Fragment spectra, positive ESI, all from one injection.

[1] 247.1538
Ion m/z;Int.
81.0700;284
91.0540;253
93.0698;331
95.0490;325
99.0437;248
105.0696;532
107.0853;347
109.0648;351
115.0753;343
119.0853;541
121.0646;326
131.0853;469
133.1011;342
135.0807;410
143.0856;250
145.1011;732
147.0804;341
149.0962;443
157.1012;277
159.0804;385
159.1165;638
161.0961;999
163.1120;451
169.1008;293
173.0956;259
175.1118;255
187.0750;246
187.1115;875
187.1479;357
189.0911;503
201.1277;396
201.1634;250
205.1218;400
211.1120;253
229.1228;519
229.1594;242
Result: Ion formula C12H23O5+; adduct and structure open. Another ion of the same compound would help confirm this. (p = 0.98). RT = 3.3 min.
Peak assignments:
81.0700 = C6H9+
91.0540 = C7H7+
93.0698 = C7H9+
95.0490 = C6H7O+
99.0437 = C5H7O2+
105.0696 = C8H9+
107.0853 = C8H11+
109.0648 = C7H9O+
115.0753 = C6H11O2+
119.0853 = C9H11+
121.0646 = C8H9O+
131.0853 = C10H11+
133.1011 = C10H13+
135.0807 = C9H11O+
143.0856 = C11H11+
145.1011 = C11H13+
147.0804 = C10H11O+
149.0962 = C10H13O+ (loss of C2H10O4)
157.1012 = C12H13+ (loss of H10O5)
159.0804 = C11H11O+ (loss of CH12O4)
161.0961 = C11H13O+ (loss of CH10O4)
163.1120 = C11H15O+ (loss of CH8O4)
175.1118 = C12H15O+ (loss of H8O4)

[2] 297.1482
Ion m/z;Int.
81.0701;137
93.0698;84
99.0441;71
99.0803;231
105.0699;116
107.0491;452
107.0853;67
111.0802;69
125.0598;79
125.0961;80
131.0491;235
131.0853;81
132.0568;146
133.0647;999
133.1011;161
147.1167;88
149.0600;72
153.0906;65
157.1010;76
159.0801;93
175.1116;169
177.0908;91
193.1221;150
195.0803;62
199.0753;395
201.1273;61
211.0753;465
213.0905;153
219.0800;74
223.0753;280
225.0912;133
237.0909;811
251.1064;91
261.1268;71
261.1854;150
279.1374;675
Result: Ion formula C19H21O3+; adduct and structure open. (p = 1.00). RT = 3.3 min.
Peak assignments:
81.0701 = C6H9+
93.0698 = C7H9+
99.0441 = C5H7O2+
99.0803 = C6H11O+
105.0699 = C8H9+
107.0491 = C7H7O+
107.0853 = C8H11+
111.0802 = C7H11O+
125.0598 = C7H9O2+
125.0961 = C8H13O+
131.0491 = C9H7O+
131.0853 = C10H11+
132.0568 = C9H8O+•
133.0647 = C9H9O+
133.1011 = C10H13+
147.1167 = C11H15+
149.0600 = C9H9O2+
153.0906 = C9H13O2+
157.1010 = C12H13+
159.0801 = C11H11O+
175.1116 = C12H15O+
177.0908 = C11H13O2+
193.1221 = C12H17O2+
195.0803 = C14H11O+
199.0753 = C13H11O2+ (loss of C6H10O)
201.1273 = C14H17O+ (loss of C5H4O2)
211.0753 = C14H11O2+ (loss of C5H10O)
213.0905 = C14H13O2+ (loss of C5H8O)
219.0800 = C16H11O+ (loss of C3H10O2)
223.0753 = C15H11O2+ (loss of C4H10O)
225.0912 = C15H13O2+ (loss of C4H8O)
237.0909 = C16H13O2+ (loss of C3H8O)
251.1064 = C17H15O2+ (loss of C2H6O)
261.1268 = C19H17O+ (loss of 2 H2O)
279.1374 = C19H19O2+ (loss of H2O)

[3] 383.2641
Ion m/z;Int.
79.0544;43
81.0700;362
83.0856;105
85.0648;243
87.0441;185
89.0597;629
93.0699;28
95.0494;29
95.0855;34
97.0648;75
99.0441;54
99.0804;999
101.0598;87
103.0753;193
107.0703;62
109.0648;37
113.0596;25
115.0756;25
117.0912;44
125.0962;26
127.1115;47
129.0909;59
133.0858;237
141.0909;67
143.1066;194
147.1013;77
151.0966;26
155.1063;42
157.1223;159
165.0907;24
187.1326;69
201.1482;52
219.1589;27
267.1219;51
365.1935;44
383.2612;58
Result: Likely formula C18H38O8 ([M+H]+, ion C18H39O8+). Class: Organooxygen compounds. (p = 0.93). RT = 3.3 min.
Peak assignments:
79.0544 = C6H7+
81.0700 = C6H9+
83.0856 = C6H11+
85.0648 = C5H9O+
87.0441 = C4H7O2+
89.0597 = C4H9O2+
97.0648 = C6H9O+
99.0441 = C5H7O2+
99.0804 = C6H11O+
101.0598 = C5H9O2+
103.0753 = C5H11O2+
107.0703 = C4H11O3+
117.0912 = C6H13O2+
127.1115 = C8H15O+
129.0909 = C7H13O2+
133.0858 = C6H13O3+
141.0909 = C8H13O2+
143.1066 = C8H15O2+
147.1013 = C7H15O3+
155.1063 = C9H15O2+
157.1223 = C9H17O2+
187.1326 = C10H19O3+
201.1482 = C11H21O3+
383.2612 = precursor

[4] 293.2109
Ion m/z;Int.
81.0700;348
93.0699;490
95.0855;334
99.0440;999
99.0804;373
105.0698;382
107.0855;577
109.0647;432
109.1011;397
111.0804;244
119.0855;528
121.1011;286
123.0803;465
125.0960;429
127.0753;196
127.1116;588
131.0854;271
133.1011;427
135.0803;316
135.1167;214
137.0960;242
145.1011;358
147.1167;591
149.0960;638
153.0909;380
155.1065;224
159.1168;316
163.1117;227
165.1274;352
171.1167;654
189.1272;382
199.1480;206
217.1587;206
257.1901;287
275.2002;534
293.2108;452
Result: Ion formula C18H29O3+; adduct and structure open. (p = 1.00). RT = 3.4 min.
Peak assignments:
81.0700 = C6H9+
93.0699 = C7H9+
95.0855 = C7H11+
99.0440 = C5H7O2+
99.0804 = C6H11O+
105.0698 = C8H9+
107.0855 = C8H11+
109.0647 = C7H9O+
109.1011 = C8H13+
111.0804 = C7H11O+
119.0855 = C9H11+
121.1011 = C9H13+
123.0803 = C8H11O+
125.0960 = C8H13O+
127.0753 = C7H11O2+
127.1116 = C8H15O+
131.0854 = C10H11+
133.1011 = C10H13+
135.0803 = C9H11O+
135.1167 = C10H15+
137.0960 = C9H13O+
145.1011 = C11H13+
147.1167 = C11H15+
149.0960 = C10H13O+
153.0909 = C9H13O2+
155.1065 = C9H15O2+
159.1168 = C12H15+
163.1117 = C11H15O+
165.1274 = C11H17O+
189.1272 = C13H17O+
199.1480 = C15H19+ (loss of C3H10O3)
217.1587 = C15H21O+ (loss of C3H8O2)
257.1901 = C18H25O+ (loss of 2 H2O)
275.2002 = C18H27O2+ (loss of H2O)
293.2108 = precursor

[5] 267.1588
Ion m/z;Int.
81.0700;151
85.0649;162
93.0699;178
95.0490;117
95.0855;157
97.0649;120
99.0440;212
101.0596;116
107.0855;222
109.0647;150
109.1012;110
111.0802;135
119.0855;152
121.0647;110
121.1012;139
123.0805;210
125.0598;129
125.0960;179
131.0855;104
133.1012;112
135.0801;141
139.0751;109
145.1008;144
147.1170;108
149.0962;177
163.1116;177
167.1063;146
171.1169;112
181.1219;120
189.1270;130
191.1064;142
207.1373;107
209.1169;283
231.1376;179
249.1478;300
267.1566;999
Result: No confident match or formula. RT = 3.4 min

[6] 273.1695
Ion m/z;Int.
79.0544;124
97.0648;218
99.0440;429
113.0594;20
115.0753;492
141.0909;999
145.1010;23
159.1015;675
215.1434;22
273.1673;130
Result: Ion formula probably C14H25O5+. Another ion of the same compound would help confirm this. (p = 0.86). RT = 3.4 min.
Peak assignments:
79.0544 = C6H7+
97.0648 = C6H9O+
99.0440 = C5H7O2+
115.0753 = C6H11O2+
141.0909 = C8H13O2+
159.1015 = C8H15O3+
273.1673 = precursor

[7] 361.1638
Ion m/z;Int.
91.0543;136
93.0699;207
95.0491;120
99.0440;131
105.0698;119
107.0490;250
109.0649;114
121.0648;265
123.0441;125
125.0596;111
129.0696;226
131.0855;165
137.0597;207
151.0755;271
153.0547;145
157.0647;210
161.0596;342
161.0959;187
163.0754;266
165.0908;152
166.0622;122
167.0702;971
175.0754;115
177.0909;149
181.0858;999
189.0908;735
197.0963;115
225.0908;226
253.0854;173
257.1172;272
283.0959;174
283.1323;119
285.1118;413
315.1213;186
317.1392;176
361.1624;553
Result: Ion formula C20H25O6+; adduct and structure open. (p = 1.00). RT = 3.4 min.
Peak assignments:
91.0543 = C7H7+
93.0699 = C7H9+
95.0491 = C6H7O+
99.0440 = C5H7O2+
105.0698 = C8H9+
107.0490 = C7H7O+
109.0649 = C7H9O+
121.0648 = C8H9O+
123.0441 = C7H7O2+
125.0596 = C7H9O2+
129.0696 = C10H9+
131.0855 = C10H11+
137.0597 = C8H9O2+
151.0755 = C9H11O2+
153.0547 = C8H9O3+
157.0647 = C11H9O+
161.0596 = C10H9O2+
161.0959 = C11H13O+
163.0754 = C10H11O2+
165.0908 = C10H13O2+
166.0622 = C9H10O3+•
167.0702 = C9H11O3+
175.0754 = C11H11O2+
177.0909 = C11H13O2+
181.0858 = C10H13O3+
189.0908 = C12H13O2+
197.0963 = C14H13O+
225.0908 = C15H13O2+
257.1172 = C16H17O3+
283.0959 = C17H15O4+ (loss of C3H10O2)
283.1323 = C18H19O3+ (loss of C2H6O3)
285.1118 = C17H17O4+ (loss of C3H8O2)
315.1213 = C18H19O5+ (loss of C2H6O)
317.1392 = C18H21O5+ (loss of C2H4O)
361.1624 = precursor

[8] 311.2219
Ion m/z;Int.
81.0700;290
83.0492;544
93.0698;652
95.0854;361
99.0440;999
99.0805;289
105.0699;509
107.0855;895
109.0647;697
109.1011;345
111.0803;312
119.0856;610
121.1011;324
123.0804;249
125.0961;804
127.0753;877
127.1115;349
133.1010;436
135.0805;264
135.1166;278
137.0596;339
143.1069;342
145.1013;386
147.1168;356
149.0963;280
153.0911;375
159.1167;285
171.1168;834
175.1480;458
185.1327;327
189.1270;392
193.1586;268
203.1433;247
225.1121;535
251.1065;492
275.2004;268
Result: Ion formula C18H31O4+; adduct and structure open. (p = 0.96). RT = 3.4 min.
Peak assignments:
81.0700 = C6H9+
83.0492 = C5H7O+
93.0698 = C7H9+
95.0854 = C7H11+
99.0440 = C5H7O2+
99.0805 = C6H11O+
105.0699 = C8H9+
107.0855 = C8H11+
109.0647 = C7H9O+
109.1011 = C8H13+
111.0803 = C7H11O+
119.0856 = C9H11+
121.1011 = C9H13+
123.0804 = C8H11O+
125.0961 = C8H13O+
127.0753 = C7H11O2+
127.1115 = C8H15O+
133.1010 = C10H13+
135.0805 = C9H11O+
135.1166 = C10H15+
137.0596 = C8H9O2+
143.1069 = C8H15O2+
145.1013 = C11H13+
147.1168 = C11H15+
149.0963 = C10H13O+
153.0911 = C9H13O2+
159.1167 = C12H15+
171.1168 = C13H15+
175.1480 = C13H19+
193.1586 = C13H21O+
225.1121 = C12H17O4+ (loss of C6H14)
275.2004 = C18H27O2+ (loss of 2 H2O)

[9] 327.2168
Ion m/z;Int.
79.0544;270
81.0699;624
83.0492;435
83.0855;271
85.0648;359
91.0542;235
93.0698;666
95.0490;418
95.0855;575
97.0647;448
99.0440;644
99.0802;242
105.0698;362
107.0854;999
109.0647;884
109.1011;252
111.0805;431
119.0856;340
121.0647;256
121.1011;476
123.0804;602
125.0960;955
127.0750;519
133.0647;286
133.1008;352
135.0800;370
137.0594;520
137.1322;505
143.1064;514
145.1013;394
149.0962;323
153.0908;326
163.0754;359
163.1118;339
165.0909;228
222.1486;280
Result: Likely formula C18H30O5 ([M+H]+, ion C18H31O5+). (p = 0.94). RT = 3.4 min.
Peak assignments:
79.0544 = C6H7+
81.0699 = C6H9+
83.0492 = C5H7O+
83.0855 = C6H11+
85.0648 = C5H9O+
91.0542 = C7H7+
93.0698 = C7H9+
95.0490 = C6H7O+
95.0855 = C7H11+
97.0647 = C6H9O+
99.0440 = C5H7O2+
99.0802 = C6H11O+
105.0698 = C8H9+
107.0854 = C8H11+
109.0647 = C7H9O+
109.1011 = C8H13+
111.0805 = C7H11O+
119.0856 = C9H11+
121.0647 = C8H9O+
121.1011 = C9H13+
123.0804 = C8H11O+
125.0960 = C8H13O+
127.0750 = C7H11O2+
133.0647 = C9H9O+
133.1008 = C10H13+
135.0800 = C9H11O+
137.0594 = C8H9O2+
137.1322 = C10H17+
143.1064 = C8H15O2+
145.1013 = C11H13+
149.0962 = C10H13O+
153.0908 = C9H13O2+
163.0754 = C10H11O2+
163.1118 = C11H15O+
165.0909 = C10H13O2+

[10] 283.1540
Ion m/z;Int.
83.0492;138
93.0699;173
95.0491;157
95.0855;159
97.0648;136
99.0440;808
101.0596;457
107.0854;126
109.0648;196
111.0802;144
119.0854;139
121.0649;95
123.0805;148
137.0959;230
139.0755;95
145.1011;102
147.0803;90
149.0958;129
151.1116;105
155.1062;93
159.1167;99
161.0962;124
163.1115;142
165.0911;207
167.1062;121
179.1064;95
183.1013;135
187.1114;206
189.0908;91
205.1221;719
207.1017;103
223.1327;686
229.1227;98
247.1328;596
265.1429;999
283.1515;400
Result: Ion formula C15H23O5+; adduct and structure open. (p = 1.00). RT = 3.4 min.
Peak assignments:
83.0492 = C5H7O+
93.0699 = C7H9+
95.0491 = C6H7O+
95.0855 = C7H11+
97.0648 = C6H9O+
99.0440 = C5H7O2+
101.0596 = C5H9O2+
107.0854 = C8H11+
109.0648 = C7H9O+
111.0802 = C7H11O+
119.0854 = C9H11+
121.0649 = C8H9O+
123.0805 = C8H11O+
137.0959 = C9H13O+
139.0755 = C8H11O2+
145.1011 = C11H13+
147.0803 = C10H11O+
149.0958 = C10H13O+
151.1116 = C10H15O+
155.1062 = C9H15O2+
159.1167 = C12H15+
161.0962 = C11H13O+
163.1115 = C11H15O+
165.0911 = C10H13O2+
167.1062 = C10H15O2+
179.1064 = C11H15O2+
183.1013 = C10H15O3+
187.1114 = C13H15O+ (loss of C2H8O4)
189.0908 = C12H13O2+ (loss of C3H10O3)
205.1221 = C13H17O2+ (loss of C2H6O3)
207.1017 = C12H15O3+ (loss of C3H8O2)
223.1327 = C13H19O3+ (loss of C2H4O2)
229.1227 = C15H17O2+ (loss of 3 H2O)
247.1328 = C15H19O3+ (loss of 2 H2O)
265.1429 = C15H21O4+ (loss of H2O)
283.1515 = precursor

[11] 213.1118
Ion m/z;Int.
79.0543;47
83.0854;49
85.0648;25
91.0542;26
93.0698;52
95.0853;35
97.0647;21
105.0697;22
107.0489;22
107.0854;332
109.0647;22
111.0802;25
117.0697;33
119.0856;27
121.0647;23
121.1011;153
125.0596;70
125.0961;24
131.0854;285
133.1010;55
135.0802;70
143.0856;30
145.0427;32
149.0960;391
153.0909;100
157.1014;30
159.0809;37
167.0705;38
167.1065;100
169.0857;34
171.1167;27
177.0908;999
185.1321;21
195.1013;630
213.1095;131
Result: Likely formula C11H16O4 ([M+H]+, ion C11H17O4+). (p = 0.89). RT = 3.4 min.
Peak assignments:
79.0543 = C6H7+
83.0854 = C6H11+
93.0698 = C7H9+
107.0854 = C8H11+
121.1011 = C9H13+ (loss of C2H4O4)
125.0596 = C7H9O2+ (loss of C4H8O2)
131.0854 = C10H11+ (loss of CH6O4)
133.1010 = C10H13+ (loss of CH4O4)
135.0802 = C9H11O+ (loss of C2H6O3)
149.0960 = C10H13O+ (loss of CH2O2 + H2O)
153.0909 = C9H13O2+ (loss of C2H4O2)
167.1065 = C10H15O2+ (loss of CH2O2)
177.0908 = C11H13O2+ (loss of 2 H2O)
195.1013 = C11H15O3+ (loss of H2O)
213.1095 = precursor

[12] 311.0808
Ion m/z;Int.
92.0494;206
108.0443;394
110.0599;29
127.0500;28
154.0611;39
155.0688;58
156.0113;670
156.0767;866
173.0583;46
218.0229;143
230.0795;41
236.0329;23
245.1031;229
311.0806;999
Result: Neutral formula C12H14N4O4S ([M+H]+); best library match Sulfadimethoxine, SMILES COc1cc(NS(=O)(=O)c2ccc(N)cc2)nc(OC)n1. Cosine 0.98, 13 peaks. RT = 3.5 min.
Peak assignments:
92.0494 = C6H6N+ (piece *c1ccc(N)cc1)
108.0443 = C6H6NO+
110.0599 = C6H8NO+
127.0500 = C5H7N2O2+
154.0611 = C6H8N3O2+ (piece *Nc1cc(OC)nc(OC)n1)
156.0113 = C6H6NO2S+ (piece *S(=O)(=O)c1ccc(N)cc1)
156.0767 = C6H10N3O2+ (piece *Nc1cc(OC)nc(OC)n1)
218.0229 = C6H8N3O4S+ (piece *S(=O)(=O)Nc1cc(OC)nc(OC)n1)
245.1031 = C12H13N4O2+ (loss of H2O2S)
311.0806 = precursor

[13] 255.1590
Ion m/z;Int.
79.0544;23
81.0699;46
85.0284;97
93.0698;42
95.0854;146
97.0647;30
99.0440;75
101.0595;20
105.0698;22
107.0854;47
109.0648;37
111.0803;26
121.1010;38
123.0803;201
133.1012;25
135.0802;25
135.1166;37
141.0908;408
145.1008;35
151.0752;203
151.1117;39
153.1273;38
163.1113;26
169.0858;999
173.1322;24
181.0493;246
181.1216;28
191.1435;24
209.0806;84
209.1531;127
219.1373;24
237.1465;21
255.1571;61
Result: Ion formula C14H23O4+; adduct and structure open. (p = 0.93). RT = 3.5 min.
Peak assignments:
81.0699 = C6H9+
85.0284 = C4H5O2+
93.0698 = C7H9+
95.0854 = C7H11+
99.0440 = C5H7O2+
107.0854 = C8H11+
123.0803 = C8H11O+
141.0908 = C8H13O2+
151.0752 = C9H11O2+
169.0858 = C9H13O3+ (loss of C5H10O)
209.1531 = C13H21O2+ (loss of CH2O2)
255.1571 = precursor

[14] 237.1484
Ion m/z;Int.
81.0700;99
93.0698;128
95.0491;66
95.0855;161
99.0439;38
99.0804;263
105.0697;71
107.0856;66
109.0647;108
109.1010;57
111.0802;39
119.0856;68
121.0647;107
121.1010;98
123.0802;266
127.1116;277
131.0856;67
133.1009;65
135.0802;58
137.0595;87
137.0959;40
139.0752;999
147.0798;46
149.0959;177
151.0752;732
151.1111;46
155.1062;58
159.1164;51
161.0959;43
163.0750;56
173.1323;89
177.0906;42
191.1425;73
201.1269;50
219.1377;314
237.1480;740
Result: Ion formula C14H21O3+; adduct and structure open. (p = 1.00). RT = 3.5 min.
Peak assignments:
81.0700 = C6H9+
93.0698 = C7H9+
95.0491 = C6H7O+
95.0855 = C7H11+
99.0804 = C6H11O+
105.0697 = C8H9+
107.0856 = C8H11+
109.0647 = C7H9O+
109.1010 = C8H13+
119.0856 = C9H11+
121.0647 = C8H9O+
121.1010 = C9H13+
123.0802 = C8H11O+
127.1116 = C8H15O+
131.0856 = C10H11+
133.1009 = C10H13+
135.0802 = C9H11O+
137.0595 = C8H9O2+
137.0959 = C9H13O+
139.0752 = C8H11O2+ (loss of C6H10O)
147.0798 = C10H11O+ (loss of C4H10O2)
149.0959 = C10H13O+ (loss of C4H8O2)
151.0752 = C9H11O2+ (loss of C5H10O)
151.1111 = C10H15O+ (loss of C4H6O2)
155.1062 = C9H15O2+ (loss of C5H6O)
159.1164 = C12H15+ (loss of C2H6O3)
161.0959 = C11H13O+ (loss of C3H8O2)
163.0750 = C10H11O2+ (loss of C4H10O)
173.1323 = C13H17+ (loss of CH2O2 + H2O)
177.0906 = C11H13O2+ (loss of C3H8O)
191.1425 = C13H19O+ (loss of CH2O2)
201.1269 = C14H17O+ (loss of 2 H2O)
219.1377 = C14H19O2+ (loss of H2O)
237.1480 = precursor

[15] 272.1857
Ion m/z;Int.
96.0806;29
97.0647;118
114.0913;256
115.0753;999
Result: Ion formula C14H26NO4+; adduct and structure open. (p = 0.97). RT = 3.5 min.
Peak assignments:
97.0647 = C6H9O+
114.0913 = C6H12NO+
115.0753 = C6H11O2+

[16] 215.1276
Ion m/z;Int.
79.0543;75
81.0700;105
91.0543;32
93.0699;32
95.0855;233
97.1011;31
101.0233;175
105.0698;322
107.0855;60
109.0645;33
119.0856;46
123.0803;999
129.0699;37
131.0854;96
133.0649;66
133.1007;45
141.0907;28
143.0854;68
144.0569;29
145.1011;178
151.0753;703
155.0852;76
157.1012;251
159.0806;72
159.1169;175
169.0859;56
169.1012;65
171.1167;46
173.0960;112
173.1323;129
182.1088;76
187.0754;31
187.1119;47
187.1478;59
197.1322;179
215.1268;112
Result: Likely formula C11H18O4 ([M+H]+, ion C11H19O4+). (p = 0.94). RT = 3.5 min.
Peak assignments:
79.0543 = C6H7+
81.0700 = C6H9+
95.0855 = C7H11+
101.0233 = C4H5O3+
105.0698 = C8H9+
107.0855 = C8H11+
119.0856 = C9H11+ (loss of C2H8O4)
123.0803 = C8H11O+ (loss of C3H8O3)
131.0854 = C10H11+ (loss of CH8O4)
133.0649 = C9H9O+ (loss of C2H10O3)
133.1007 = C10H13+ (loss of CH6O4)
143.0854 = C11H11+ (loss of H8O4)
151.0753 = C9H11O2+ (loss of C2H8O2)
169.0859 = C9H13O3+ (loss of C2H6O)
215.1268 = precursor

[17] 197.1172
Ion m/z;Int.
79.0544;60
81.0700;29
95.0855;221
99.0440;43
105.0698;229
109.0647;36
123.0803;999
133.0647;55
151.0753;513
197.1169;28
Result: Ion formula C11H17O3+; adduct and structure open. (p = 1.00). RT = 3.5 min.
Peak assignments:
79.0544 = C6H7+
95.0855 = C7H11+
99.0440 = C5H7O2+ (loss of C6H10O)
105.0698 = C8H9+ (loss of C3H8O3)
123.0803 = C8H11O+ (loss of C3H6O2)
133.0647 = C9H9O+ (loss of C2H8O2)
151.0753 = C9H11O2+ (loss of C2H6O)
197.1169 = precursor

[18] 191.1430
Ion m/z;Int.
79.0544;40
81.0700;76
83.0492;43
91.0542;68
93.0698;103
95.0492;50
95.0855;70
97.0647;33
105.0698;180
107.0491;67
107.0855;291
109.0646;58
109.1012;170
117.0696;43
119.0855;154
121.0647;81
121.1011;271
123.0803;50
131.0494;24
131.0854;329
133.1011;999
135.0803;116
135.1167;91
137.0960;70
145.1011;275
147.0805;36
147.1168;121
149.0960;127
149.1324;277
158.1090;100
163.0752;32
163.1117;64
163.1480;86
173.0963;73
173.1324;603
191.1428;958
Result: Ion formula C13H19O+; adduct and structure open. (p = 1.00). RT = 3.6 min.
Peak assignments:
79.0544 = C6H7+
81.0700 = C6H9+
83.0492 = C5H7O+
91.0542 = C7H7+
93.0698 = C7H9+ (loss of C6H10O)
95.0492 = C6H7O+ (loss of C7H12)
95.0855 = C7H11+ (loss of C6H8O)
105.0698 = C8H9+ (loss of C5H10O)
107.0491 = C7H7O+ (loss of C6H12)
107.0855 = C8H11+ (loss of C5H8O)
109.0646 = C7H9O+ (loss of C6H10)
109.1012 = C8H13+ (loss of C5H6O)
117.0696 = C9H9+ (loss of C4H10O)
119.0855 = C9H11+ (loss of C4H8O)
121.0647 = C8H9O+ (loss of C5H10)
121.1011 = C9H13+ (loss of C4H6O)
123.0803 = C8H11O+ (loss of C5H8)
131.0854 = C10H11+ (loss of C3H8O)
133.1011 = C10H13+ (loss of C3H6O)
135.0803 = C9H11O+ (loss of C4H8)
135.1167 = C10H15+ (loss of C3H4O)
137.0960 = C9H13O+ (loss of C4H6)
145.1011 = C11H13+ (loss of C2H6O)
147.1168 = C11H15+ (loss of C2H4O)
149.0960 = C10H13O+ (loss of C3H6)
149.1324 = C11H17+ (loss of C2H2O)
158.1090 = C12H14+•
163.1117 = C11H15O+ (loss of C2H4)
163.1480 = C12H19+ (loss of CO)
173.1324 = C13H17+ (loss of H2O)
191.1428 = precursor

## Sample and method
Organism listed for the study: Homo sapiens
Instrument: Q Exactive
Study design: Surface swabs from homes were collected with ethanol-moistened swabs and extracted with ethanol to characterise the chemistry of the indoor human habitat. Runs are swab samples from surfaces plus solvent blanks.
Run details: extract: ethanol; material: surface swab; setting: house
Title: Homechem LCMS data
Keywords: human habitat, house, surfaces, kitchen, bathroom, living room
